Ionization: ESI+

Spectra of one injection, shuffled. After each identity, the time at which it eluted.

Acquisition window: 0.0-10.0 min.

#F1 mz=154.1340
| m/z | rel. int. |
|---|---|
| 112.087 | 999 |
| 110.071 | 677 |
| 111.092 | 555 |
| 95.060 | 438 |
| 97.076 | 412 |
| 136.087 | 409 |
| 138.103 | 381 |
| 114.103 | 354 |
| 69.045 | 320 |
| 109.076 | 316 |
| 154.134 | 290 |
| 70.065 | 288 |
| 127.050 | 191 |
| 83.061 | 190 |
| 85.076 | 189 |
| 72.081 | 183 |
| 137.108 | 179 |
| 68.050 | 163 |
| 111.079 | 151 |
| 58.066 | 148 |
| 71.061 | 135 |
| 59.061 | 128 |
Likely formula C8H15N3 ([M+H]+, ion C8H16N3+). (p = 0.84). Retention 481 s.
Peaks:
- m/z 154.134 precursor
- m/z 138.103 C7H12N3+ loss of CH4
- m/z 137.108 C8H13N2+ loss of NH3
- m/z 114.103 C5H12N3+ loss of C3H4
- m/z 112.087 C5H10N3+ loss of C3H6
- m/z 111.092 C6H11N2+ loss of C2H5N
- m/z 110.071 C5H8N3+ loss of C3H8
- m/z 109.076 C6H9N2+ loss of C2H7N
- m/z 97.076 C5H9N2+ loss of C3H7N
- m/z 95.060 C5H7N2+ loss of C3H9N
- m/z 85.076 C4H9N2+ loss of C4H7N
- m/z 83.061 C4H7N2+ loss of C4H9N
- m/z 72.081 C4H10N+ loss of C4H6N2
- m/z 71.061 C3H7N2+ loss of C5H9N
- m/z 70.065 C4H8N+ loss of C4H8N2
- m/z 69.045 C3H5N2+ loss of C5H11N
- m/z 68.050 C4H6N+ loss of C4H10N2
- m/z 59.061 C2H7N2+ loss of C6H9N
- m/z 58.066 C3H8N+ loss of C5H8N2

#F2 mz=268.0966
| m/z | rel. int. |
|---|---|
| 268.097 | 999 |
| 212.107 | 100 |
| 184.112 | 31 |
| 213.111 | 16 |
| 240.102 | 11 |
Ion formula C16H14NO3+; adduct and structure open. May be an in-source fragment. (p = 0.99). Retention 279 s.
Peaks:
- m/z 268.097 precursor
- m/z 240.102 C15H14NO2+ loss of CO
- m/z 212.107 C14H14NO+ loss of C2O2
- m/z 184.112 C13H14N+ loss of C3O3

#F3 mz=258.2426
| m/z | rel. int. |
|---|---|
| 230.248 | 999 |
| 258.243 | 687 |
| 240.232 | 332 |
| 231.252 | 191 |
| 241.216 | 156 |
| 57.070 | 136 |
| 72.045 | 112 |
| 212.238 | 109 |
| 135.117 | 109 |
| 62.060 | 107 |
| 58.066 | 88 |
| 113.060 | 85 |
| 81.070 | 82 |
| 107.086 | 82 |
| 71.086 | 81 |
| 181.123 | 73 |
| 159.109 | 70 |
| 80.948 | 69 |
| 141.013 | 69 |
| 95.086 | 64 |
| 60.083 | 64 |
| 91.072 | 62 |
Likely formula C15H31NO2 ([M+H]+, ion C15H32NO2+). (p = 0.88). Retention 327 s.
Candidates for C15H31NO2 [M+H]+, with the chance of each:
- 0.20 CCCCCCCCCCCCN(C=O)CCO (in silico)
- 0.80 none of these
Peaks:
- m/z 258.243 precursor
- m/z 241.216 C15H29O2+ loss of NH3
- m/z 240.232 C15H30NO+ loss of H2O
- m/z 230.248 C14H32NO+ loss of CO
- m/z 212.238 C14H30N+ loss of CH2O2
- m/z 135.117 C10H15+
- m/z 113.060 C6H9O2+
- m/z 107.086 C8H11+
- m/z 95.086 C7H11+
- m/z 81.070 C6H9+
- m/z 72.045 C3H6NO+
- m/z 71.086 C5H11+
- m/z 62.060 C2H8NO+
- m/z 58.066 C3H8N+
- m/z 57.070 C4H9+

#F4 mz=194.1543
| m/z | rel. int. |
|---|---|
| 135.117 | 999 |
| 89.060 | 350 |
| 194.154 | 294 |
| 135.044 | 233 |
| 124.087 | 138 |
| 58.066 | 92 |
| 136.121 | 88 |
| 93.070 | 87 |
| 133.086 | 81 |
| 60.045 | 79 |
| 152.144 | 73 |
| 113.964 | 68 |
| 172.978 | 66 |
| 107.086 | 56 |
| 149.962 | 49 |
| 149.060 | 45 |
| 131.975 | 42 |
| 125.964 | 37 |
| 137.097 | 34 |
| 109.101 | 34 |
Ion formula C12H20NO+; adduct and structure open. Another ion of the same compound would help confirm this. (p = 0.92). Retention 393 s.
Peaks:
- m/z 194.154 precursor
- m/z 152.144 C10H18N+ loss of C2H2O
- m/z 135.117 C10H15+ loss of C2H5NO
- m/z 107.086 C8H11+ loss of C4H9NO
- m/z 93.070 C7H9+
- m/z 60.045 C2H6NO+
- m/z 58.066 C3H8N+

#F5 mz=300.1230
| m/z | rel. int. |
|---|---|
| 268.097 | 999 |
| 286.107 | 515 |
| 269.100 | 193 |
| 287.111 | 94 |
Likely formula C17H17NO4 ([M+H]+, ion C17H18NO4+). (p = 0.97). Retention 259 s.
Candidates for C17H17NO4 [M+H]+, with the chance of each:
- 0.20 COC(=O)c1cc2cc3c4c(c2oc1=O)CCCN4CCC3 (in silico)
- 0.80 none of these
Peaks:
- m/z 286.107 C16H16NO4+ loss of CH2
- m/z 268.097 C16H14NO3+ loss of CH4O

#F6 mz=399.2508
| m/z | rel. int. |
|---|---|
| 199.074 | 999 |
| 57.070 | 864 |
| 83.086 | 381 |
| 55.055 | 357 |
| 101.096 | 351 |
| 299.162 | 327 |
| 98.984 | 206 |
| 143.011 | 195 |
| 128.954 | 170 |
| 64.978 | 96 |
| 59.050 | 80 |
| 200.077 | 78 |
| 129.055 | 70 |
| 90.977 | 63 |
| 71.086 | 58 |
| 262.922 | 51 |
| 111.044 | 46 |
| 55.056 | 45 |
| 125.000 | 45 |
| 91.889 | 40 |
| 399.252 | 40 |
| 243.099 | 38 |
Ion formula C18H40O7P+; adduct and structure open. (p = 1.00). Retention 336 s.
Peaks:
- m/z 399.252 precursor
- m/z 299.162 C12H28O6P+
- m/z 199.074 C6H16O5P+
- m/z 143.011 C2H8O5P+
- m/z 129.055 C6H9O3+
- m/z 125.000 C2H6O4P+
- m/z 111.044 C6H7O2+
- m/z 101.096 C6H13O+
- m/z 98.984 H4O4P+
- m/z 83.086 C6H11+
- m/z 71.086 C5H11+
- m/z 59.050 C3H7O+
- m/z 57.070 C4H9+
- m/z 55.055 C4H7+

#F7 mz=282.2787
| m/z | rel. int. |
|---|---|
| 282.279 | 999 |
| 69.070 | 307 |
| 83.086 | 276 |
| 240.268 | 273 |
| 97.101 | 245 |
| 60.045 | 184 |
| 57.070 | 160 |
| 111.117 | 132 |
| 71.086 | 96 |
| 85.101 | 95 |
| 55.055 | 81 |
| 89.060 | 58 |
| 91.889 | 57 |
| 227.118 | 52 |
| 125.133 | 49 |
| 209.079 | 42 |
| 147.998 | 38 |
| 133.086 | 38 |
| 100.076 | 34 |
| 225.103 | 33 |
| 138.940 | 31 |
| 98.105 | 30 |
Ion formula C18H36NO+; adduct and structure open. (p = 1.00). Retention 494 s.
Candidates, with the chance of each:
- 0.44 N-[(E)-hexadec-2-enyl]acetamide, CCCCCCCCCCCCCC=CCNC(C)=O as [M+H]+
- 0.08 N-[(2S,3R)-3-hydroxyhexadecan-2-yl]acetamide, CCCCCCCCCCCCCC(O)C(C)NC(C)=O as [M+H-H2O]+
- 0.48 none of these
Peaks:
- m/z 282.279 precursor
- m/z 240.268 C16H34N+ loss of C2H2O
- m/z 125.133 C9H17+
- m/z 111.117 C8H15+
- m/z 100.076 C5H10NO+
- m/z 97.101 C7H13+
- m/z 85.101 C6H13+
- m/z 83.086 C6H11+
- m/z 71.086 C5H11+
- m/z 69.070 C5H9+
- m/z 60.045 C2H6NO+
- m/z 57.070 C4H9+
- m/z 55.055 C4H7+
